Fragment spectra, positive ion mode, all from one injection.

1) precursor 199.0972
181.086 | 100 [C10H13O3+ (loss of H2O)] / 128.951 | 29 / 121.065 | 28 [C8H9O+ (loss of C2H6O3)] / 199.098 | 24 [precursor] / 93.070 | 22 [C7H9+] / 95.049 | 21 [C6H7O+] / 154.086 | 15 / 131.975 | 13 / 139.076 | 12 [C8H11O2+ (loss of C2H4O2)] / 135.081 | 12 [C9H11O+ (loss of CH2O2 + H2O)] / 182.082 | 11 / 166.063 | 11 [C9H10O3+•] / 106.992 | 11 / 158.961 | 11 / 146.962 | 11 / 182.090 | 11 / 91.054 | 11 [C7H7+] / 153.091 | 10 [C9H13O2+ (loss of CH2O2)] / 98.060 | 10 / 176.974 | 10 / 149.060 | 10 [C9H9O2+ (loss of CH6O2)] / 107.086 | 9 [C8H11+ (loss of C2H4O4)] / 85.029 | 9 [C4H5O2+] / 138.092 | 9 / 135.946 | 9 / 74.097 | 9 / 70.066 | 9 / 152.071 | 9
Annotation?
C10H15O4+; most likely C10H14O4 as [M+H]+. No structure assigned. RT 1.5 min.

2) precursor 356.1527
356.153 | 100 [precursor] / 341.129 | 21 [C16H23NO5S+•] / 86.060 | 18 [C4H8NO+] / 70.065 | 17 [C4H8N+] / 308.131 | 14 [C16H22NO3S+ (loss of CH4O2)] / 114.092 | 12 [C6H12NO+] / 207.048 | 12 [C11H11O2S+] / 338.142 | 12 [C17H24NO4S+ (loss of H2O)] / 297.139 | 11 [C15H23NO3S+•] / 269.084 | 6 [C13H17O4S+ (loss of C4H9NO)] / 312.126 | 6 [C15H22NO4S+ (loss of C2H4O)] / 225.058 | 5 [C11H13O3S+] / 163.058 | 5 [C10H11S+] / 177.037 | 4 [C10H9OS+] / 132.102 | 4 [C6H14NO2+] / 342.133 | 4 / 58.066 | 4 [C3H8N+] / 72.081 | 4 [C4H10N+] / 310.148 | 4 [C16H24NO3S+ (loss of CH2O2)] / 165.073 | 3 [C10H13S+] / 161.060 | 3 [C10H9O2+] / 328.158 | 3 [C16H26NO4S+ (loss of CO)] / 251.074 | 3 [C13H15O3S+] / 323.118 | 3 [C16H21NO4S+•] / 96.081 | 3 [C6H10N+] / 166.045 | 3 [C9H10OS+•] / 309.135 | 2 / 339.145 | 2
What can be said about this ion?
C17H26NO5S+; most likely C17H25NO5S as [M+H]+. No structure assigned. RT 1.5 min.

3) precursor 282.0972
130.050 | 100 [C5H8NO3+] / 107.049 | 39 [C7H7O+] / 84.044 | 30 [C4H6NO+] / 148.061 | 27 [C5H10NO4+] / 102.055 | 12 [C4H8NO2+] / 131.054 | 6 / 118.086 | 6 [C5H12NO2+] / 136.076 | 6 [C8H10NO+] / 224.058 | 5 / 193.906 | 5 / 221.047 | 5 / 87.044 | 4 [C4H7O2+] / 107.973 | 4 / 150.046 | 4 / 179.987 | 4
What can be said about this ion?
C13H16NO6+; most likely C13H15NO6 as [M+H]+. No structure assigned. Class: Carboxylic acids and derivatives. RT 1.6 min.
Candidates for C13H15NO6 [M+H]+, with the chance of each: 4-Hydroxyphenylacetylglutamate, O=C(O)CCC(NC(=O)Cc1ccc(O)cc1)C(=O)O (0.44); other (0.56)

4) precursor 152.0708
110.060 | 100 [C6H8NO+ (loss of C2H2O)] / 128.020 | 27 / 95.049 | 24 [C6H7O+ (loss of C2H3NO)] / 152.071 | 14 [precursor] / 100.024 | 14 / 130.017 | 10 / 129.020 | 10 / 93.070 | 9 [C7H9+ (loss of CHNO2)] / 105.003 | 8 / 111.064 | 8 / 134.060 | 7 [C8H8NO+ (loss of H2O)] / 111.081 | 7 / 102.022 | 6 / 79.054 | 5 [C6H7+ (loss of C2H3NO2)] / 135.081 | 5 / 107.086 | 5 / 110.009 | 5 / 108.045 | 4 [C6H6NO+ (loss of C2H4O)] / 82.014 | 4
Identity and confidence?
The ion is C8H10NO2+. Class: Phenols. Possibly formed in the source. RT 1.6 min.

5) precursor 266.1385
120.081 | 100 [C8H10N+] / 266.139 | 100 [precursor] / 180.102 | 59 [C10H14NO2+ (loss of C4H6O2)] / 87.044 | 34 [C4H7O2+] / 121.084 | 14 / 122.072 | 8 / 181.105 | 7 / 72.081 | 6 [C4H10N+] / 148.076 | 6 [C9H10NO+] / 84.081 | 6 [C5H10N+] / 123.044 | 5 [C7H7O2+] / 136.062 | 5 / 109.101 | 4 [C8H13+]
Best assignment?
The ion is C14H20NO4+. RT 1.7 min.

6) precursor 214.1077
164.071 | 100 [C9H10NO2+ (loss of CH6O2)] / 182.082 | 99 [C9H12NO3+ (loss of CH4O)] / 136.076 | 87 [C8H10NO+ (loss of C2H6O3)] / 214.108 | 74 [precursor] / 196.097 | 52 [C10H14NO3+ (loss of H2O)] / 153.091 | 40 [C9H13O2+ (loss of CH3NO2)] / 155.071 | 39 [C8H11O3+ (loss of C2H5NO)] / 141.055 | 39 [C7H9O3+ (loss of C3H7NO)] / 95.049 | 31 [C6H7O+] / 122.060 | 29 [C7H8NO+ (loss of C3H8O3)] / 125.096 | 27 [C8H13O+ (loss of C2H3NO3)] / 137.060 | 22 [C8H9O2+ (loss of C2H7NO2)] / 99.044 | 19 [C5H7O2+] / 151.076 | 17 [C9H11O2+ (loss of CH5NO2)] / 88.076 | 17 [C4H10NO+] / 123.081 | 14 [C8H11O+ (loss of C2H5NO3)] / 158.117 | 13 [C8H16NO2+ (loss of C2O2)] / 126.091 | 12 [C7H12NO+ (loss of C3H4O3)] / 181.086 | 12 / 139.076 | 12 [C8H11O2+ (loss of C2H5NO2)] / 168.102 | 11 [C9H14NO2+ (loss of CH2O2)] / 154.086 | 11 [C8H12NO2+ (loss of C2H4O2)] / 113.060 | 11 [C6H9O2+] / 165.074 | 10 / 165.055 | 10 [C9H9O3+ (loss of CH7NO)] / 169.086 | 10 [C9H13O3+ (loss of CH3NO)] / 72.081 | 10 [C4H10N+] / 81.070 | 10 [C6H9+]
What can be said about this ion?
The ion is C10H16NO4+. RT 1.8 min.

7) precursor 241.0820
224.055 | 100 [C10H10NO5+ (loss of NH3)] / 223.071 | 57 [C10H11N2O4+ (loss of H2O)] / 138.019 | 18 [C6H4NO3+] / 224.091 | 12 / 87.044 | 12 [C4H7O2+] / 225.058 | 10 / 143.107 | 8 / 223.133 | 7 / 99.044 | 5 [C5H7O2+] / 137.035 | 5 [C6H5N2O2+] / 165.091 | 5 / 95.049 | 5 [C6H7O+] / 101.060 | 5 [C5H9O2+] / 136.076 | 4 [C8H10NO+] / 100.076 | 4 [C5H10NO+] / 125.096 | 4 [C8H13O+] / 206.082 | 4
What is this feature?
C10H13N2O5+; most likely C10H12N2O5 as [M+H]+. No structure assigned. RT 1.8 min.

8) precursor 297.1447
297.144 | 100 [precursor] / 141.066 | 20 [C6H9N2O2+] / 279.134 | 15 [C14H19N2O4+ (loss of H2O)] / 87.044 | 8 [C4H7O2+] / 57.070 | 6 [C4H9+] / 132.081 | 4 [C9H10N+] / 70.065 | 4 [C4H8N+] / 101.060 | 3 [C5H9O2+] / 86.097 | 3 [C5H12N+] / 85.065 | 3 [C5H9O+] / 196.098 | 3 [C10H14NO3+] / 279.120 | 3 / 113.060 | 3 [C6H9O2+] / 280.082 | 2 / 280.137 | 2 / 118.086 | 2 [C5H12NO2+] / 242.047 | 2 / 175.096 | 2 [C8H15O4+] / 116.885 | 2 / 269.067 | 2 / 73.914 | 2 / 55.055 | 2 [C4H7+] / 67.055 | 2 [C5H7+] / 120.081 | 2 [C8H10N+] / 121.902 | 2 / 73.932 | 2 / 251.139 | 2 [C13H19N2O3+ (loss of CH2O2)] / 292.727 | 2
Annotation?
The ion is C14H21N2O5+. RT 1.9 min.

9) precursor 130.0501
84.045 | 100 [C4H6NO+ (loss of CH2O2)] / 130.050 | 21 [precursor] / 86.097 | 16 / 87.004 | 14 / 113.964 | 13 / 84.081 | 10 / 97.008 | 8 / 85.048 | 5 / 72.937 | 5 / 83.061 | 4
What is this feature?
The ion is C5H8NO3+. Possibly formed in the source. RT 2.0 min.

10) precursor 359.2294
86.097 | 100 [C5H12N+] / 87.044 | 85 [C4H7O2+] / 72.081 | 63 [C4H10N+] / 181.050 | 52 [C9H9O4+] / 183.113 | 51 [C9H15N2O2+] / 132.102 | 48 [C6H14NO2+] / 201.124 | 34 [C9H17N2O3+] / 118.086 | 17 [C5H12NO2+] / 197.129 | 17 [C10H17N2O2+] / 131.071 | 15 [C6H11O3+] / 84.045 | 15 [C4H6NO+] / 196.145 | 13 [C10H18N3O+] / 116.071 | 12 [C5H10NO2+] / 102.055 | 11 [C4H8NO2+] / 89.060 | 11 [C4H9O2+] / 70.065 | 10 [C4H8N+] / 182.129 | 9 [C9H16N3O+] / 341.219 | 9 [C16H29N4O4+ (loss of H2O)] / 129.102 | 8 [C6H13N2O+] / 211.108 | 8 [C10H15N2O3+] / 138.091 | 8 [C8H12NO+] / 129.066 | 7 [C5H9N2O2+] / 234.021 | 7 / 84.081 | 7 [C5H10N+] / 156.102 | 7 [C8H14NO2+] / 113.060 | 6 [C6H9O2+] / 185.165 | 6 [C10H21N2O+] / 83.060 | 6 [C4H7N2+]
Identity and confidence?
C16H31N4O5+; most likely C16H30N4O5 as [M+H]+. No structure assigned. RT 2.1 min.

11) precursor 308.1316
161.042 | 100 [C10H9S+] / 308.132 | 84 [precursor] / 177.037 | 32 [C10H9OS+] / 74.060 | 19 [C3H8NO+] / 86.060 | 15 [C4H8NO+] / 264.105 | 14 [C14H18NO2S+ (loss of C2H4O)] / 70.065 | 12 [C4H8N+] / 221.063 | 11 [C12H13O2S+ (loss of C4H9NO)] / 130.087 | 11 [C6H12NO2+] / 149.042 | 11 [C9H9S+] / 114.092 | 11 [C6H12NO+] / 58.066 | 10 [C3H8N+] / 162.045 | 10 / 72.081 | 9 [C4H10N+] / 128.062 | 5 / 100.076 | 5 [C5H10NO+]
Identity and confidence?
C16H22NO3S+; most likely C16H21NO3S as [M+H]+. No structure assigned. Class: Benzothiophenes. RT 2.1 min.

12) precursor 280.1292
280.129 | 100 [precursor] / 165.066 | 48 [C8H9N2O2+] / 236.139 | 22 [C12H18N3O2+ (loss of CO2)] / 83.061 | 14 [C4H7N2+] / 150.055 | 9 [C8H8NO2+] / 149.071 | 9 [C8H9N2O+] / 154.086 | 9 [C8H12NO2+] / 152.071 | 6 [C8H10NO2+] / 249.124 | 5 / 86.097 | 5 [C5H12N+] / 70.065 | 5 [C4H8N+] / 119.061 | 5 [C7H7N2+] / 116.071 | 5 [C5H10NO2+] / 261.123 | 4 / 84.081 | 4 [C5H10N+] / 167.082 | 4 [C8H11N2O2+] / 136.076 | 4 [C8H10NO+] / 166.069 | 3 / 130.065 | 3 [C9H8N+] / 237.142 | 3 / 129.102 | 2 [C6H13N2O+] / 263.103 | 2 [C13H15N2O4+ (loss of NH3)] / 264.086 | 2 / 72.081 | 2 [C4H10N+] / 84.045 | 2 [C4H6NO+] / 150.079 | 2 / 243.113 | 2 / 199.087 | 2 [C12H11N2O+ (loss of CH7NO3)]
What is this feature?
Level 4: C13H17N3O4 | [M+H]+. RT 2.2 min.

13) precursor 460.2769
86.097 | 100 [C5H12N+] / 159.113 | 39 [C7H15N2O2+] / 187.108 | 36 [C8H15N2O3+] / 185.129 | 20 [C9H17N2O2+] / 300.192 | 14 [C14H26N3O4+] / 157.134 | 12 [C8H17N2O+] / 72.081 | 11 [C4H10N+] / 274.176 | 8 [C12H24N3O4+] / 161.092 | 7 [C6H13N2O3+] / 70.065 | 6 [C4H8N+] / 87.100 | 4 / 255.170 | 4 [C13H23N2O3+]
What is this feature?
C20H38N5O7+; most likely C20H37N5O7 as [M+H]+. No structure assigned. Class: Carboxylic acids and derivatives. RT 2.2 min.
Candidates for C20H37N5O7 [M+H]+, with the chance of each: CCC(C)C(NC(=O)C(NC(=O)C(N)CO)C(C)C)C(=O)NC(C)C(=O)NC(C)C(=O)O (in silico) (0.11); other (0.89)

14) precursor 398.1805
167.070 | 100 [C9H11O3+] / 70.065 | 19 / 215.139 | 15 / 86.096 | 13 / 168.074 | 9 / 345.133 | 6 [C19H21O6+ (loss of 2 H2O + NH3)] / 84.081 | 6 / 104.107 | 6 / 184.074 | 6 / 116.071 | 5 / 129.102 | 5 / 72.081 | 4 / 191.071 | 4 [C11H11O3+]
What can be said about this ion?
C19H28NO8+; most likely C19H24O8 as [M+NH4]+. No structure assigned. RT 2.2 min.
Candidates for C19H24O8 [M+NH4]+, with the chance of each: 1,2-bis(4-hydroxy-3,5-dimethoxyphenyl)propane-1,3-diol, COc1cc(C(O)C(CO)c2cc(OC)c(O)c(OC)c2)cc(OC)c1O (0.08); COc1cc(CO)ccc1OC(CO)C(O)c1cc(OC)c(O)c(OC)c1 (0.05); other (0.87)

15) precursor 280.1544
280.154 | 100 [precursor] / 180.102 | 49 [C10H14NO2+] / 101.060 | 15 [C5H9O2+] / 55.055 | 10 [C4H7+] / 181.105 | 5 / 148.076 | 5 [C9H10NO+] / 83.049 | 4 [C5H7O+] / 86.097 | 2 [C5H12N+] / 264.086 | 2
Annotation?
Tentative composition C15H22NO4+. RT 2.2 min.

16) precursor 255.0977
238.071 | 100 [C11H12NO5+ (loss of NH3)] / 237.087 | 35 [C11H13N2O4+ (loss of H2O)] / 239.074 | 15 / 138.019 | 12 [C6H4NO3+] / 101.060 | 9 [C5H9O2+] / 167.086 | 7 / 220.060 | 7 [C11H10NO4+ (loss of H2O + NH3)] / 99.044 | 6 [C5H7O2+] / 55.055 | 5 [C4H7+] / 210.059 | 5 / 219.077 | 5 [C11H11N2O3+ (loss of 2 H2O)] / 237.160 | 4 / 255.098 | 4 [precursor]
Annotation?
The ion is C11H15N2O5+. RT 2.3 min.

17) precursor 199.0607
140.047 | 100 [C7H8O3+•] / 95.049 | 27 [C6H7O+] / 155.070 | 22 [C8H11O3+ (loss of CO2)] / 123.044 | 14 [C7H7O2+ (loss of C2H4O3)] / 181.086 | 14 / 141.050 | 7 / 97.065 | 6 [C6H9O+] / 93.070 | 6 [C7H9+] / 128.951 | 6 / 135.081 | 5 / 181.050 | 5 [C9H9O4+ (loss of H2O)] / 126.092 | 5 / 121.065 | 5 [C8H9O+ (loss of CH2O4)] / 167.071 | 5 / 163.075 | 4
Which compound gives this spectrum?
C9H11O5+; most likely C9H10O5 as [M+H]+. No structure assigned. Class: Benzene and substituted derivatives. RT 2.3 min.
Candidates for C9H10O5 [M+H]+, with the chance of each: Syringic acid, COc1cc(C(=O)O)cc(OC)c1O (0.30); 3-Hydroxy-4,5-dimethoxybenzoic acid, COc1cc(C(=O)O)cc(O)c1OC (0.24); other (0.46)

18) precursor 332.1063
314.096 | 100 [C16H16N3O2S+ (loss of H2O)] / 180.035 | 38 [C8H8N2OS+•] / 181.044 | 26 [C8H9N2OS+] / 315.099 | 24 / 332.106 | 20 [precursor] / 149.071 | 15 [C8H9N2O+] / 166.032 | 13 [C8H8NOS+] / 134.060 | 8 [C8H8NO+] / 161.071 | 5 [C9H9N2O+] / 135.068 | 5 / 281.116 | 5 / 179.028 | 5 [C8H7N2OS+] / 86.097 | 5 [C5H12N+]
What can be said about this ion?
C16H18N3O3S+; most likely C16H17N3O3S as [M+H]+. No structure assigned. Class: Benzimidazoles. RT 2.4 min.
Candidates for C16H17N3O3S [M+H]+, with the chance of each: COc1ccc2nc(SCc3[nH]cc(C)c(=O)c3CO)[nH]c2c1 (in silico) (0.16); COc1ccc2nc(S(=O)Cc3[nH]cc(C)c(=O)c3C)[nH]c2c1 (0.05); other (0.79)

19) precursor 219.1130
160.076 | 100 [C10H10NO+ (loss of C2H5NO)] / 159.092 | 75 [C10H11N2+ (loss of C2H4O2)] / 177.103 | 39 [C10H13N2O+ (loss of C2H2O)] / 201.103 | 16 [C12H13N2O+ (loss of H2O)] / 219.113 | 14 [precursor] / 161.079 | 10 / 137.096 | 9 / 119.086 | 8 / 201.113 | 6 / 184.134 | 5 / 95.049 | 5 / 178.106 | 5 / 132.081 | 4 [C9H10N+ (loss of C3H5NO2)]
What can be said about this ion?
Level 3: related to the [M+H]+ ion of C5:0 Serotonin, CCCCC(=O)NCCc1c[nH]c2ccc(O)cc12, with -C3H6 (-42.0470 Da). That gives C12H14N2O2 ([M+H]+). The link is tentative. RT 2.4 min.

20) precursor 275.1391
140.071 | 100 [C7H10NO2+] / 112.076 | 88 [C6H10NO+] / 202.087 | 86 [C12H12NO2+ (loss of C3H7NO)] / 159.092 | 83 [C10H11N2+] / 130.087 | 65 [C6H12NO2+] / 84.081 | 44 [C5H10N+] / 257.128 | 37 [C15H17N2O2+ (loss of H2O)] / 184.076 | 30 [C12H10NO+ (loss of C3H9NO2)] / 241.144 | 17 / 223.133 | 16 / 275.138 | 15 [precursor] / 130.066 | 13 [C9H8N+] / 101.060 | 13 [C5H9O2+] / 203.090 | 12 / 205.123 | 11 [C13H17O2+ (loss of C2H2N2O)] / 181.086 | 10 [C10H13O3+ (loss of C5H6N2)] / 160.095 | 10 / 163.075 | 10 [C10H11O2+] / 135.081 | 10 [C9H11O+] / 99.044 | 8 [C5H7O2+] / 114.055 | 8 [C5H8NO2+] / 188.071 | 8 [C11H10NO2+ (loss of C4H9NO)] / 241.107 | 8 / 156.081 | 8 [C11H10N+] / 160.061 | 7 / 72.081 | 7 [C4H10N+] / 74.024 | 7 [C2H4NO2+] / 70.065 | 7 [C4H8N+]
Annotation?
C15H19N2O3+; most likely C15H18N2O3 as [M+H]+. No structure assigned. RT 2.4 min.

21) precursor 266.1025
130.050 | 100 [C5H8NO3+] / 91.054 | 36 [C7H7+ benzyl/tropylium] / 148.061 | 36 [C5H10NO4+ (piece *NC(CCC(=O)O)C(=O)O)] / 84.044 | 32 [C4H6NO+] / 102.055 | 22 [C4H8NO2+] / 131.053 | 6
Annotation?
Level 2: N-Phenylacetylglutamic acid | C13H15NO5 | [M+H]+ | O=C(O)CCC(NC(=O)Cc1ccccc1)C(=O)O Isomers are not excluded. Compound class: Organic acids and derivatives / Carboxylic acids and derivatives. RT 2.5 min.

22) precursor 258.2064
258.206 | 100 [precursor] / 240.196 | 42 [C14H26NO2+ (loss of H2O)] / 111.081 | 10 [C7H11O+] / 222.185 | 8 [C14H24NO+ (loss of 2 H2O)] / 207.102 | 8 / 225.112 | 7 / 97.065 | 7 [C6H9O+] / 70.065 | 7 [C4H8N+] / 205.123 | 6 / 95.049 | 6 [C6H7O+] / 223.133 | 6 / 243.123 | 5 / 95.086 | 5 [C7H11+] / 241.200 | 5 / 101.060 | 5 [C5H9O2+] / 99.044 | 5 [C5H7O2+] / 139.076 | 4 [C8H11O2+] / 125.097 | 4 [C8H13O+] / 179.107 | 4 / 107.085 | 4 [C8H11+] / 123.081 | 4 [C8H11O+] / 183.102 | 4 / 163.112 | 4 [C11H15O+ (loss of C3H13NO2)] / 161.096 | 3 / 109.101 | 3 [C8H13+] / 165.091 | 3 / 81.070 | 3 [C6H9+] / 189.091 | 3
Identity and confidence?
The ion is C14H28NO3+. RT 2.5 min.
